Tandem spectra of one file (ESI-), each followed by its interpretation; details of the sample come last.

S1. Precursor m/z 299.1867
59.013 (100, C2H3O2-), 139.112 (5, C9H15O-), 221.154 (5, C14H21O2-), 237.186 (8, C15H25O2-), 299.187 (39, precursor)
Identity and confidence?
C16H27O5-; most likely C16H28O5 as [M-H]-. No structure assigned.

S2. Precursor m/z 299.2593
59.013 (100, C2H3O2-), 253.254 (8, C17H33O-), 299.260 (26, precursor)
Which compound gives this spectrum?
Ion formula C18H35O3-; adduct and structure open.

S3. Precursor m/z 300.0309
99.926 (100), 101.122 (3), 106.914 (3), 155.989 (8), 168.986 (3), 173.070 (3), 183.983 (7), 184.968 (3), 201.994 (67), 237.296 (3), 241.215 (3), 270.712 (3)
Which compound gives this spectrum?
No annotation.

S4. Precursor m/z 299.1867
59.013 (100, C2H3O2-), 141.128 (8, C9H17O-), 181.123 (2), 221.155 (30, C14H21O2-), 237.187 (2), 281.176 (7, C16H25O4-), 299.187 (32, precursor)
What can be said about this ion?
C16H27O5-; most likely C16H28O5 as [M-H]-. No structure assigned.

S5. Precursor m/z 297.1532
59.013 (1), 183.012 (25, C8H7O3S-), 184.020 (5, C8H8O3S-•), 197.028 (2, C9H9O3S-), 198.035 (1), 207.833 (1), 235.206 (1), 279.197 (2), 297.154 (100, precursor)
Which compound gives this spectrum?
C16H25O3S-; most likely C16H26O3S as [M-H]-. No structure assigned. Class: Benzene and substituted derivatives.
Chance of each structure for C16H26O3S [M-H]-: 4-decan-3-ylbenzenesulfonic acid, CCCCCCCC(CC)c1ccc(S(=O)(=O)O)cc1 (19%); 4-decan-2-ylbenzenesulfonic acid, CCCCCCCCC(C)c1ccc(S(=O)(=O)O)cc1 (7%); 4-decylbenzenesulfonic acid, CCCCCCCCCCc1ccc(S(=O)(=O)O)cc1 (5%); 4-decan-5-ylbenzenesulfonic acid, CCCCCC(CCCC)c1ccc(S(=O)(=O)O)cc1 (4%); C10-LAS, CCCCCCC(CCC)c1ccc(S(=O)(=O)O)cc1 (4%); something else (61%)

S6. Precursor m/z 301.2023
59.014 (48, C2H3O2-), 61.016 (3), 78.959 (12), 83.050 (5, C5H7O-), 114.949 (4), 145.051 (6, C6H9O4-), 155.144 (5, C10H19O-), 211.170 (4), 213.094 (5), 218.077 (3), 221.190 (5, C15H25O-), 239.202 (42, C15H27O2-), 241.181 (100, C14H25O3-), 257.084 (17), 283.192 (14, C16H27O4-), 301.202 (79, precursor)
What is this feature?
Ion formula C16H29O5-; adduct and structure open.

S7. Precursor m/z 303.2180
50.069 (5), 59.013 (100, C2H3O2-), 76.027 (5), 87.925 (7), 99.994 (4), 103.920 (6), 227.163 (5)
What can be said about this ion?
Ion formula C16H31O5-; adduct and structure open.
Chance of each structure for C14H28O3 [M+CH3COO]-: hydroxytetradecanoate, CCCCCCCCCCCC(O)CC(=O)O (30%); something else (70%)

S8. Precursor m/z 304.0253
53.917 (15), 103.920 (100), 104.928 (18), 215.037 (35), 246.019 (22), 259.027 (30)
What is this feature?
No annotation.
